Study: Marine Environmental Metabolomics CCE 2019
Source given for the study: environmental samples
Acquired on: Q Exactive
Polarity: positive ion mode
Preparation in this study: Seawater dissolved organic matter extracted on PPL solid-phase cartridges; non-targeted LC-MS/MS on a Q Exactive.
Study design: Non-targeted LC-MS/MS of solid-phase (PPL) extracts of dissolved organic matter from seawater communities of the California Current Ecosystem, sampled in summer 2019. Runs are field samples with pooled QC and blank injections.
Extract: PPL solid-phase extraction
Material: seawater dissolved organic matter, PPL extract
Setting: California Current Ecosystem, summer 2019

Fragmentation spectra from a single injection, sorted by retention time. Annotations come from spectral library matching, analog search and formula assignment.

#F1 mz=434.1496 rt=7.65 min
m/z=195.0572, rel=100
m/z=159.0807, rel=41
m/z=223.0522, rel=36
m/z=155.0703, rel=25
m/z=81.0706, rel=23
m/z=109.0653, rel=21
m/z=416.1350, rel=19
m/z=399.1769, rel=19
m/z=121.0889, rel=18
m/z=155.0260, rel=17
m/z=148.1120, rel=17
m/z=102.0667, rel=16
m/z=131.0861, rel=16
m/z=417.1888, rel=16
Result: Best formula C17H17F2N9O3 as [M+H]+; not identified further.
Peak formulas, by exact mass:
  223.0522: C10H8FN2O3+
  195.0572: C9H8FN2O2+
  155.0703: C8H11O3+
  148.1120: C10H14N+
  131.0861: C10H11+
  109.0653: C7H9O+
  102.0667: C3H8N3O+
  81.0706: C6H9+

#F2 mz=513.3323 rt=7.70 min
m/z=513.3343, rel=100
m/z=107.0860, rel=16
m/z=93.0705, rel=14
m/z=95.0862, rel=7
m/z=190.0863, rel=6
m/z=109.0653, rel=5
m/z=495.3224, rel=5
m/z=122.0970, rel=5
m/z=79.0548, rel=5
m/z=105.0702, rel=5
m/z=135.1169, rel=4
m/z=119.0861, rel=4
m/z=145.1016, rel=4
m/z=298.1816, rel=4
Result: Tentative composition C30H45N2O5+.
Peak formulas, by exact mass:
  513.3343: C30H45N2O5+ precursor
  495.3224: C30H43N2O4+ (loss of H2O)
  298.1816: C19H24NO2+
  190.0863: C11H12NO2+
  135.1169: C10H15+
  122.0970: C8H12N+
  119.0861: C9H11+
  109.0653: C7H9O+
  107.0860: C8H11+
  105.0702: C8H9+
  95.0862: C7H11+
  93.0705: C7H9+
  79.0548: C6H7+

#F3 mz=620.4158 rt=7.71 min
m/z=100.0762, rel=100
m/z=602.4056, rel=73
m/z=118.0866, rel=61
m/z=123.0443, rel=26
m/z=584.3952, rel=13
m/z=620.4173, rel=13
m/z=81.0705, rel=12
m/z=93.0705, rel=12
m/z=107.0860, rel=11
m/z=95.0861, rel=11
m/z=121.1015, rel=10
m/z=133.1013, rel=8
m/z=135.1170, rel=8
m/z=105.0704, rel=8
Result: The ion is C35H58NO8+.
Peak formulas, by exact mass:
  620.4173: C35H58NO8+ precursor
  602.4056: C35H56NO7+ (loss of H2O)
  584.3952: C35H54NO6+ (loss of 2 H2O)
  135.1170: C10H15+
  123.0443: C7H7O2+
  121.1015: C9H13+
  118.0866: C5H12NO2+
  107.0860: C8H11+
  105.0704: C8H9+
  100.0762: C5H10NO+
  95.0861: C7H11+
  93.0705: C7H9+
  81.0705: C6H9+

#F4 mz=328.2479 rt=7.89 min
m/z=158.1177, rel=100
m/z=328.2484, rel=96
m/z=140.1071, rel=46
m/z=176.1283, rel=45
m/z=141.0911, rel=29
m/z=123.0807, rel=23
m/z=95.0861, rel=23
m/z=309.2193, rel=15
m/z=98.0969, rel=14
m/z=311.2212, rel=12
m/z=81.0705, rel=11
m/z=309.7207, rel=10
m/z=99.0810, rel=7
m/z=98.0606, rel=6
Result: The ion is C18H34NO4+.
Peak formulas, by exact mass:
  328.2484: C18H34NO4+ precursor
  176.1283: C8H18NO3+ (loss of C10H16O)
  158.1177: C8H16NO2+ (loss of C10H18O2)
  141.0911: C8H13O2+ (loss of C10H21NO2)
  140.1071: C8H14NO+ (loss of C10H20O3)
  123.0807: C8H11O+
  99.0810: C6H11O+
  98.0969: C6H12N+
  98.0606: C5H8NO+
  95.0861: C7H11+
  81.0705: C6H9+

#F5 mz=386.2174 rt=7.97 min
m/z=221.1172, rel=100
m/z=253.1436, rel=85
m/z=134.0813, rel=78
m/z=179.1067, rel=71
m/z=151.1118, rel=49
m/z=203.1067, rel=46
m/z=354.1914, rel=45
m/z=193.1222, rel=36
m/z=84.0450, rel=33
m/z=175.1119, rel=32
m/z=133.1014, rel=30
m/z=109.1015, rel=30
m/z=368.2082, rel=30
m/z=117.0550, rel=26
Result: The ion is C19H32NO7+.
Peak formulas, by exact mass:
  368.2082: C19H30NO6+ (loss of H2O)
  354.1914: C18H28NO6+ (loss of CH4O)
  253.1436: C14H21O4+ (loss of C5H11NO3)
  221.1172: C13H17O3+ (loss of C6H15NO4)
  203.1067: C13H15O2+ (loss of C6H17NO5)
  193.1222: C12H17O2+ (loss of C7H15NO5)
  179.1067: C11H15O2+
  175.1119: C12H15O+
  151.1118: C10H15O+
  134.0813: C5H12NO3+
  117.0550: C5H9O3+
  109.1015: C8H13+
  84.0450: C4H6NO+

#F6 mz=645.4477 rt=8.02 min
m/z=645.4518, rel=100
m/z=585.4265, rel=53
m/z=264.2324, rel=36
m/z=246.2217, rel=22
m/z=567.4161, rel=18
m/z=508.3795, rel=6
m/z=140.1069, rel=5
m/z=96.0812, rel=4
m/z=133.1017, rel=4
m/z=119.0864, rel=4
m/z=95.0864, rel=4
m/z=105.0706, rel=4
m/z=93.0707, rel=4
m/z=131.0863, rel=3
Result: The ion is C37H61N2O7+.
Peak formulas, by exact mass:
  645.4518: C37H61N2O7+ precursor
  585.4265: C35H57N2O5+ (loss of C2H4O2)
  567.4161: C35H55N2O4+ (loss of C2H6O3)
  508.3795: C33H50NO3+ (loss of C4H11NO4)
  264.2324: C17H30NO+
  246.2217: C17H28N+
  140.1069: C8H14NO+
  131.0863: C10H11+
  119.0864: C9H11+
  105.0706: C8H9+
  96.0812: C6H10N+
  95.0864: C7H11+
  93.0707: C7H9+

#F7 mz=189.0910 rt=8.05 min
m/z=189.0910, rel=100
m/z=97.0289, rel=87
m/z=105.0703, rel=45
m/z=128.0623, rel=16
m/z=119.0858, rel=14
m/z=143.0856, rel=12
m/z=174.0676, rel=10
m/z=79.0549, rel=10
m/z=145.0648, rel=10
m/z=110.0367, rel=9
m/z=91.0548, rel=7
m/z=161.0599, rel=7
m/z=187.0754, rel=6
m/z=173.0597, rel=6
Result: The ion is C12H13O2+.
Peak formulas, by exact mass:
  189.0910: C12H13O2+ precursor
  174.0676: C11H10O2+•
  173.0597: C11H9O2+ (loss of CH4)
  161.0599: C10H9O2+ (loss of C2H4)
  145.0648: C10H9O+ (loss of C2H4O)
  143.0856: C11H11+ (loss of CH2O2)
  128.0623: C10H8+•
  119.0858: C9H11+ (loss of C3H2O2)
  110.0367: C6H6O2+•
  105.0703: C8H9+ (loss of C4H4O2)
  97.0289: C5H5O2+ (loss of C7H8)
  91.0548: C7H7+ (loss of C5H6O2)
  79.0549: C6H7+ (loss of C6H6O2)

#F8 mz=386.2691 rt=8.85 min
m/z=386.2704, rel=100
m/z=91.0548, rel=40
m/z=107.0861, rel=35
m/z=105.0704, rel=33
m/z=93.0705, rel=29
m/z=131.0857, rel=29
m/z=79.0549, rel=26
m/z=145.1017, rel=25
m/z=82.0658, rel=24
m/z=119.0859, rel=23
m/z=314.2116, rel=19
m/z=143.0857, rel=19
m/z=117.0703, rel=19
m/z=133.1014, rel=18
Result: The ion is C24H36NO3+.
Peak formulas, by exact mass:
  386.2704: C24H36NO3+ precursor
  314.2116: C20H28NO2+ (loss of C4H8O)
  143.0857: C11H11+
  131.0857: C10H11+
  119.0859: C9H11+
  117.0703: C9H9+
  107.0861: C8H11+
  105.0704: C8H9+
  93.0705: C7H9+
  91.0548: C7H7+
  82.0658: C5H8N+
  79.0549: C6H7+

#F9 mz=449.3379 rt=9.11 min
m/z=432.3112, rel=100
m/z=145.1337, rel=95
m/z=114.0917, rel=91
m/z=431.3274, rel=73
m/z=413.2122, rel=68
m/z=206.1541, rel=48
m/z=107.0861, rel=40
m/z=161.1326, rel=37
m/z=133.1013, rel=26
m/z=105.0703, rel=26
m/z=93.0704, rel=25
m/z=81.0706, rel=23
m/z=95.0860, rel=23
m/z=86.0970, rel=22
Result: Tentative composition C26H45N2O4+.
Peak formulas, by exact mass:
  432.3112: C26H42NO4+ (loss of NH3)
  431.3274: C26H43N2O3+ (loss of H2O)
  206.1541: C13H20NO+
  161.1326: C12H17+
  145.1337: C7H17N2O+
  114.0917: C6H12NO+
  107.0861: C8H11+
  105.0703: C8H9+
  95.0860: C7H11+
  93.0704: C7H9+
  86.0970: C5H12N+
  81.0706: C6H9+

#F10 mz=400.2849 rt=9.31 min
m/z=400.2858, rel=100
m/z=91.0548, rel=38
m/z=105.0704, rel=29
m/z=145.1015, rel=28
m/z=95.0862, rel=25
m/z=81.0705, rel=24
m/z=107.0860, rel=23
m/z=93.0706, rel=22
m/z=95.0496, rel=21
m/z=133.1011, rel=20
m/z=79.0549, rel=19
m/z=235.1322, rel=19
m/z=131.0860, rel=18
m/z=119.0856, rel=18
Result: The ion is C25H38NO3+.
Peak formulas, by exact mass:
  400.2858: C25H38NO3+ precursor
  131.0860: C10H11+
  119.0856: C9H11+
  107.0860: C8H11+
  105.0704: C8H9+
  95.0862: C7H11+
  95.0496: C6H7O+
  93.0706: C7H9+
  91.0548: C7H7+
  81.0705: C6H9+
  79.0549: C6H7+

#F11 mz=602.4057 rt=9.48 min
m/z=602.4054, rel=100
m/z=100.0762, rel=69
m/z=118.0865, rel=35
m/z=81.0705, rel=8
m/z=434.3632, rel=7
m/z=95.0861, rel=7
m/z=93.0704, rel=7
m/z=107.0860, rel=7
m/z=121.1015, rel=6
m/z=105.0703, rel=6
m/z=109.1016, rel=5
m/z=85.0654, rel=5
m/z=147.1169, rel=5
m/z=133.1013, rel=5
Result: Tentative composition C35H56NO7+.
Peak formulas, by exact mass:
  602.4054: C35H56NO7+ precursor
  434.3632: C27H48NO3+ (loss of C8H8O4)
  147.1169: C11H15+
  121.1015: C9H13+
  118.0865: C5H12NO2+
  109.1016: C8H13+
  107.0860: C8H11+
  105.0703: C8H9+
  100.0762: C5H10NO+
  95.0861: C7H11+
  93.0704: C7H9+
  85.0654: C5H9O+
  81.0705: C6H9+

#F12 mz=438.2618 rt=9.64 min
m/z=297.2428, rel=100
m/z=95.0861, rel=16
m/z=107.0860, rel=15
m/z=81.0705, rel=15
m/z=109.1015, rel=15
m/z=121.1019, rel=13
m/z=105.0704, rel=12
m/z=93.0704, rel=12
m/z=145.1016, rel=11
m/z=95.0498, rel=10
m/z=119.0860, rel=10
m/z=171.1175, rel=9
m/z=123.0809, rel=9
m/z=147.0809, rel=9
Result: Lipid: LPE 15:1 (C20H40NO7P, [M+H]+).
Peak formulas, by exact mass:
  297.2428: C18H33O3+ (loss of C2H8NO4P)
  171.1175: C13H15+
  147.0809: C10H11O+
  123.0809: C8H11O+
  121.1019: C9H13+
  119.0860: C9H11+
  109.1015: C8H13+
  107.0860: C8H11+
  105.0704: C8H9+
  95.0861: C7H11+
  95.0498: C6H7O+
  93.0704: C7H9+
  81.0705: C6H9+

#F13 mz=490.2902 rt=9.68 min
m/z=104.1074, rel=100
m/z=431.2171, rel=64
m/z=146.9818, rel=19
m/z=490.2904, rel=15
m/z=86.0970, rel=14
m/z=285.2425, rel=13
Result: [M+Na]+ of LPC 14:0, C22H46NO7P; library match, given at the level the spectrum supports.
Peak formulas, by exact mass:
  490.2904: C22H46NNaO7P+ precursor
  431.2171: C19H37NaO7P+ (loss of C3H9N)
  285.2425: C17H33O3+
  146.9818: C2H5NaO4P+
  104.1074: C5H14NO+
  86.0970: C5H12N+

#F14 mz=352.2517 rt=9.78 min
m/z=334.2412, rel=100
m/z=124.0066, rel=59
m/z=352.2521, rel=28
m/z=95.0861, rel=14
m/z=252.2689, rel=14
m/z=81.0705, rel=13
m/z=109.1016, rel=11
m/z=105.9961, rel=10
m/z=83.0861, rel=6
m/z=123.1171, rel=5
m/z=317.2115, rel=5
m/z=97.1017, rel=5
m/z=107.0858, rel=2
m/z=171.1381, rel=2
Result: C17H38NO4S+; most likely C17H37NO4S as [M+H]+. No structure assigned. Likely class: Organic sulfonic acids and derivatives.
Chance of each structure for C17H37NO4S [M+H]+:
  Capnine, CC(C)CCCCCCCCCCCC(O)C(N)CS(=O)(=O)O (0.30)
  CCCCCCCCCCCCCCC(O)C(N)CS(=O)(=O)O (in silico) (0.08)
  other (0.62)
Peak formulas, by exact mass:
  352.2521: C17H38NO4S+ precursor
  334.2412: C17H36NO3S+ (loss of H2O)
  252.2689: C17H34N+ (loss of H4O4S)
  124.0066: C2H6NO3S+
  123.1171: C9H15+
  109.1016: C8H13+
  105.9961: C2H4NO2S+
  97.1017: C7H13+
  95.0861: C7H11+
  83.0861: C6H11+
  81.0705: C6H9+

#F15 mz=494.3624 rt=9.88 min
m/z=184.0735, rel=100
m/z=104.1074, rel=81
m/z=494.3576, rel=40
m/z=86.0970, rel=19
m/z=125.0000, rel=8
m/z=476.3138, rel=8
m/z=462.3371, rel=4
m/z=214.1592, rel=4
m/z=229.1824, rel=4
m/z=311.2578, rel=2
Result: Lipid LPC O-17:1 (C25H52NO6P, [M+H]+); chains and positions are not fixed.
Peak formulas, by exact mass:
  494.3576: C25H53NO6P+ precursor
  184.0735: C5H15NO4P+
  125.0000: C2H6O4P+
  104.1074: C5H14NO+
  86.0970: C5H12N+

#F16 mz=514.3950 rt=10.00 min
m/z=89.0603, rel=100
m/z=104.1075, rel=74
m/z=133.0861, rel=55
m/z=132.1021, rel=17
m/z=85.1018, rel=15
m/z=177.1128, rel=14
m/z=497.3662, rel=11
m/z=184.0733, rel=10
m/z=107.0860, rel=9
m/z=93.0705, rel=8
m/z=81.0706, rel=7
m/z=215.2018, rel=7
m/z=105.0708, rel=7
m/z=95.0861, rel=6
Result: The ion is C25H56NO9+.
Peak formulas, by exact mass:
  215.2018: C13H27O2+
  177.1128: C8H17O4+
  107.0860: C8H11+
  105.0708: C8H9+
  95.0861: C7H11+
  93.0705: C7H9+
  89.0603: C4H9O2+
  85.1018: C6H13+
  81.0706: C6H9+

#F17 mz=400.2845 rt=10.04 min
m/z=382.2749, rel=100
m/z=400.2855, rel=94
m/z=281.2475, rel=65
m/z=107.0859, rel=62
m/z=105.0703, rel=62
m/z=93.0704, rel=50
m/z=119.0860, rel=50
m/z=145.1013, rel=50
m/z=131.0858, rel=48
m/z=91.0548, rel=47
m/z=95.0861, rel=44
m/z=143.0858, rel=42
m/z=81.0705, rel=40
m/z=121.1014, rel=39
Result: The ion is C25H38NO3+.
Peak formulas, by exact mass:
  400.2855: C25H38NO3+ precursor
  382.2749: C25H36NO2+ (loss of H2O)
  143.0858: C11H11+
  131.0858: C10H11+
  121.1014: C9H13+
  119.0860: C9H11+
  107.0859: C8H11+
  105.0703: C8H9+
  95.0861: C7H11+
  93.0704: C7H9+
  91.0548: C7H7+
  81.0705: C6H9+

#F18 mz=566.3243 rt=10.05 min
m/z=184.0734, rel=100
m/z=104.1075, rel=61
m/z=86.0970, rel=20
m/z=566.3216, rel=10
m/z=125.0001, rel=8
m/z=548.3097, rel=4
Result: Tentative composition C30H49NO7P+.
Peak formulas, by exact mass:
  566.3216: C30H49NO7P+ precursor
  184.0734: C5H15NO4P+
  125.0001: C2H6O4P+
  104.1075: C5H14NO+
  86.0970: C5H12N+

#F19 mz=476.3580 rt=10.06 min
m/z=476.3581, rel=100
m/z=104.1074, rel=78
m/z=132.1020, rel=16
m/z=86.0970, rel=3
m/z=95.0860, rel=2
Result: Tentative composition C25H50NO7+.
Peak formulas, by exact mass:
  476.3581: C25H50NO7+ precursor
  132.1020: C6H14NO2+
  104.1074: C5H14NO+

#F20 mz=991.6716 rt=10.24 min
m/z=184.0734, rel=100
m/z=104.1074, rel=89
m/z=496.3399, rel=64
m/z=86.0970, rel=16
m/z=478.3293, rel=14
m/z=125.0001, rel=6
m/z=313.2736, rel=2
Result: The ion is C48H101N2O14P2+.
Peak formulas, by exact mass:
  478.3293: C24H49NO6P+
  184.0734: C5H15NO4P+
  125.0001: C2H6O4P+
  104.1074: C5H14NO+
  86.0970: C5H12N+

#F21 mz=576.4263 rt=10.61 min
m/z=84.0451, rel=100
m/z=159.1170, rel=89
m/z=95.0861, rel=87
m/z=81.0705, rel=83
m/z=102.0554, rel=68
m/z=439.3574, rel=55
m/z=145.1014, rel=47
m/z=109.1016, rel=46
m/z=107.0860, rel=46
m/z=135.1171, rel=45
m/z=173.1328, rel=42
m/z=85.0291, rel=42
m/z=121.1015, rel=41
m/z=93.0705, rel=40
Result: The ion is C34H58NO6+.
Peak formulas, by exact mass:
  439.3574: C30H47O2+ (loss of C4H11NO4)
  173.1328: C13H17+
  159.1170: C12H15+
  135.1171: C10H15+
  121.1015: C9H13+
  109.1016: C8H13+
  107.0860: C8H11+
  102.0554: C4H8NO2+
  95.0861: C7H11+
  93.0705: C7H9+
  85.0291: C4H5O2+
  84.0451: C4H6NO+
  81.0705: C6H9+

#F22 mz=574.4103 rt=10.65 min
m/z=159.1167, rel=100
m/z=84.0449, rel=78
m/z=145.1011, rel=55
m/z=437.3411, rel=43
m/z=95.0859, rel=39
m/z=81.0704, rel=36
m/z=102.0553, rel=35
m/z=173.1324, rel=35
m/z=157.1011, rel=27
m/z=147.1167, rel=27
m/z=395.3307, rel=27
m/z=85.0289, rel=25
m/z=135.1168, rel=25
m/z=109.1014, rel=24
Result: The ion is C34H56NO6+.
Peak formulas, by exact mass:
  173.1324: C13H17+
  159.1167: C12H15+
  157.1011: C12H13+
  147.1167: C11H15+
  135.1168: C10H15+
  109.1014: C8H13+
  102.0553: C4H8NO2+
  95.0859: C7H11+
  85.0289: C4H5O2+
  84.0449: C4H6NO+
  81.0704: C6H9+

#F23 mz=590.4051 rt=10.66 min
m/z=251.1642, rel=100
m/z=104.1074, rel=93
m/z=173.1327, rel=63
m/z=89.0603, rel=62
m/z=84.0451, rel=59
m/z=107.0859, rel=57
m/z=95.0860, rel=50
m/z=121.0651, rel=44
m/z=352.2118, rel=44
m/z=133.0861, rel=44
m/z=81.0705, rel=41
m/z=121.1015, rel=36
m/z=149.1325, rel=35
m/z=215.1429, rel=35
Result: The ion is C34H56NO7+.
Peak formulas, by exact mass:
  251.1642: C15H23O3+
  215.1429: C15H19O+
  173.1327: C13H17+
  149.1325: C11H17+
  121.1015: C9H13+
  121.0651: C8H9O+
  107.0859: C8H11+
  104.1074: C5H14NO+
  95.0860: C7H11+
  84.0451: C4H6NO+
  81.0705: C6H9+

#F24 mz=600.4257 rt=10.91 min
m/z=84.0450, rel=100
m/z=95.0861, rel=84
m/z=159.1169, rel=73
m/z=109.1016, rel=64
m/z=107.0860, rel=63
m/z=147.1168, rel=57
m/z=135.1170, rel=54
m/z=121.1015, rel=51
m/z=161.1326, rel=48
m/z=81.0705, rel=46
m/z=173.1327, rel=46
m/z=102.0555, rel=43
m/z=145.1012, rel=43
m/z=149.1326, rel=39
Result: Level 3: related to the [M+H]+ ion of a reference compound, C=C(C)C1CCC2(C(=O)OCC(N)(CO)CO)CCC3(C)C(CCC4C5(C)CCC(OC(C)=O)C(C)(C)C5CCC43C)C12, with -H2 (-2.0157 Da). So [M+H]+ of C36H57NO6. Treat the relationship as a lead only.
Peak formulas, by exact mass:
  173.1327: C13H17+
  161.1326: C12H17+
  159.1169: C12H15+
  149.1326: C11H17+
  147.1168: C11H15+
  135.1170: C10H15+
  121.1015: C9H13+
  109.1016: C8H13+
  107.0860: C8H11+
  102.0555: C4H8NO2+
  95.0861: C7H11+
  81.0705: C6H9+

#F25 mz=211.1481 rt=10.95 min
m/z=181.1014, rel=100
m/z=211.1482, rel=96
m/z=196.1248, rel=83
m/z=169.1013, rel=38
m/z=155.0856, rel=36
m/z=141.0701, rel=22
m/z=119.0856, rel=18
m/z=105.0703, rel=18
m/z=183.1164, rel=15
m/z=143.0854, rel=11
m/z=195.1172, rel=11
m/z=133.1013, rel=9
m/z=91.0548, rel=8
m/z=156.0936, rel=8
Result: The ion is C16H19+.
Peak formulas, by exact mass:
  211.1482: C16H19+ precursor
  196.1248: C15H16+•
  195.1172: C15H15+ (loss of CH4)
  181.1014: C14H13+ (loss of C2H6)
  169.1013: C13H13+ (loss of C3H6)
  155.0856: C12H11+ (loss of C4H8)
  143.0854: C11H11+ (loss of C5H8)
  141.0701: C11H9+ (loss of C5H10)
  119.0856: C9H11+ (loss of C7H8)
  105.0703: C8H9+ (loss of C8H10)
  91.0548: C7H7+ (loss of C9H12)

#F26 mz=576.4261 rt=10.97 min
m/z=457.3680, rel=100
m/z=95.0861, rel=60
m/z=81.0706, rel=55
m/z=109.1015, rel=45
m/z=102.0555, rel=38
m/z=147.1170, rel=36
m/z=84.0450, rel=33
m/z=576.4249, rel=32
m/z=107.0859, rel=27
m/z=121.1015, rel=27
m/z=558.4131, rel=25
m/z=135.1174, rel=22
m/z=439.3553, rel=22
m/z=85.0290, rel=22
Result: The ion is C34H58NO6+.
Peak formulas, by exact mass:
  576.4249: C34H58NO6+ precursor
  457.3680: C30H49O3+ (loss of C4H9NO3)
  147.1170: C11H15+
  135.1174: C10H15+
  121.1015: C9H13+
  109.1015: C8H13+
  107.0859: C8H11+
  102.0555: C4H8NO2+
  95.0861: C7H11+
  85.0290: C4H5O2+
  84.0450: C4H6NO+
  81.0706: C6H9+

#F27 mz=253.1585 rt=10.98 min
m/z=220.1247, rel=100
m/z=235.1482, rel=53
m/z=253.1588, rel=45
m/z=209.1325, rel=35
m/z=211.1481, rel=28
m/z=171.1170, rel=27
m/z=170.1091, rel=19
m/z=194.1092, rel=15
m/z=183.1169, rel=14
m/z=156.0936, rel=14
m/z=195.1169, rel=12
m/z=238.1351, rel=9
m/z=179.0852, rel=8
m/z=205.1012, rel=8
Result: The ion is C18H21O+.
Peak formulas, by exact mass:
  253.1588: C18H21O+ precursor
  235.1482: C18H19+ (loss of H2O)
  220.1247: C17H16+•
  211.1481: C16H19+ (loss of C2H2O)
  209.1325: C16H17+ (loss of C2H4O)
  205.1012: C16H13+ (loss of C2H8O)
  195.1169: C15H15+ (loss of C3H6O)
  194.1092: C15H14+•
  183.1169: C14H15+ (loss of C4H6O)
  171.1170: C13H15+ (loss of C5H6O)
  170.1091: C13H14+•
  156.0936: C12H12+•

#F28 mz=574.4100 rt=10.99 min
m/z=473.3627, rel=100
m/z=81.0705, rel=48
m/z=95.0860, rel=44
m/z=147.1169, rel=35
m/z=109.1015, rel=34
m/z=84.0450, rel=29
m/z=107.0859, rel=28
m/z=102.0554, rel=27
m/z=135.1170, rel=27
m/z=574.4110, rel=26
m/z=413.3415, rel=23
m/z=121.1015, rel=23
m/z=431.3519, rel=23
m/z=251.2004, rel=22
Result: The ion is C34H56NO6+.
Peak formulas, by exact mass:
  574.4110: C34H56NO6+ precursor
  473.3627: C30H49O4+ (loss of C4H7NO2)
  147.1169: C11H15+
  135.1170: C10H15+
  121.1015: C9H13+
  109.1015: C8H13+
  107.0859: C8H11+
  102.0554: C4H8NO2+
  95.0860: C7H11+
  84.0450: C4H6NO+
  81.0705: C6H9+

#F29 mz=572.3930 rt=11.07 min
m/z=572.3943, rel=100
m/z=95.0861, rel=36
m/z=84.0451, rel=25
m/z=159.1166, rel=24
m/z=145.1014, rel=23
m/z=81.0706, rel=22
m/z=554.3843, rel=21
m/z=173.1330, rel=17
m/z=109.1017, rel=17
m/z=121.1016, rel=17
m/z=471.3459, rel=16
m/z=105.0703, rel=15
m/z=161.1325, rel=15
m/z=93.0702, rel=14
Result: The ion is C34H54NO6+.
Peak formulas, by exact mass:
  572.3943: C34H54NO6+ precursor
  554.3843: C34H52NO5+ (loss of H2O)
  173.1330: C13H17+
  161.1325: C12H17+
  159.1166: C12H15+
  121.1016: C9H13+
  109.1017: C8H13+
  105.0703: C8H9+
  95.0861: C7H11+
  93.0702: C7H9+
  84.0451: C4H6NO+
  81.0706: C6H9+

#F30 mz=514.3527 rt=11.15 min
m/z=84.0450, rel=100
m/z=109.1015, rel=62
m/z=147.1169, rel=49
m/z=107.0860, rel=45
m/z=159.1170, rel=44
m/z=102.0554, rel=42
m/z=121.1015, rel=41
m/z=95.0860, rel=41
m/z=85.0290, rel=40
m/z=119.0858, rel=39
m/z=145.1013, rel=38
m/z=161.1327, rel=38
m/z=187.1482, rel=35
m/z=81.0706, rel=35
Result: Tentative composition C31H48NO5+.
Peak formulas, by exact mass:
  187.1482: C14H19+
  161.1327: C12H17+
  159.1170: C12H15+
  147.1169: C11H15+
  121.1015: C9H13+
  119.0858: C9H11+
  109.1015: C8H13+
  107.0860: C8H11+
  102.0554: C4H8NO2+
  95.0860: C7H11+
  85.0290: C4H5O2+
  84.0450: C4H6NO+
  81.0706: C6H9+

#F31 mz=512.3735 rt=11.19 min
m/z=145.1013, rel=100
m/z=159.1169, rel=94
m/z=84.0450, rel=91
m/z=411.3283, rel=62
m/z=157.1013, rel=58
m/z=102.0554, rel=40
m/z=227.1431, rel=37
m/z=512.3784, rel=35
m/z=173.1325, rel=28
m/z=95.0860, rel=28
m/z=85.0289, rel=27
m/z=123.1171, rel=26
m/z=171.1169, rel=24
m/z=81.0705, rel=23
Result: The ion is C32H50NO4+.
Peak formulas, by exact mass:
  512.3784: C32H50NO4+ precursor
  411.3283: C28H43O2+ (loss of C4H7NO2)
  227.1431: C16H19O+
  173.1325: C13H17+
  171.1169: C13H15+
  159.1169: C12H15+
  157.1013: C12H13+
  123.1171: C9H15+
  102.0554: C4H8NO2+
  95.0860: C7H11+
  85.0289: C4H5O2+
  84.0450: C4H6NO+
  81.0705: C6H9+

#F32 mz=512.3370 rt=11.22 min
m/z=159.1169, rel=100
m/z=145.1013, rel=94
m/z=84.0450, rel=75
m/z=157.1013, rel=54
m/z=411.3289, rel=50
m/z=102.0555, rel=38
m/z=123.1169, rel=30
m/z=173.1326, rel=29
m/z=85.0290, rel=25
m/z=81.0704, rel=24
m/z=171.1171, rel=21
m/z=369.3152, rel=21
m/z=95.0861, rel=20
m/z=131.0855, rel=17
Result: The ion is C31H46NO5+.
Peak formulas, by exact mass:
  173.1326: C13H17+
  171.1171: C13H15+
  159.1169: C12H15+
  157.1013: C12H13+
  131.0855: C10H11+
  123.1169: C9H15+
  102.0555: C4H8NO2+
  95.0861: C7H11+
  85.0290: C4H5O2+
  84.0450: C4H6NO+
  81.0704: C6H9+

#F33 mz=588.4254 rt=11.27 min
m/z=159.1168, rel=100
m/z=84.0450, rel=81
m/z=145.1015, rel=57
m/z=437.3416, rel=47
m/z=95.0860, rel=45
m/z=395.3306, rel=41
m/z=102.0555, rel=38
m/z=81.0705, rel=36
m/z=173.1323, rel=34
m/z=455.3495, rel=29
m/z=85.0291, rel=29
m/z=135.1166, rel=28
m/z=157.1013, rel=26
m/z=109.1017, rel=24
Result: The ion is C35H58NO6+.
Peak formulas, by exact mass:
  437.3416: C30H45O2+ (loss of C5H13NO4)
  173.1323: C13H17+
  159.1168: C12H15+
  157.1013: C12H13+
  135.1166: C10H15+
  109.1017: C8H13+
  102.0555: C4H8NO2+
  95.0860: C7H11+
  85.0291: C4H5O2+
  84.0450: C4H6NO+
  81.0705: C6H9+
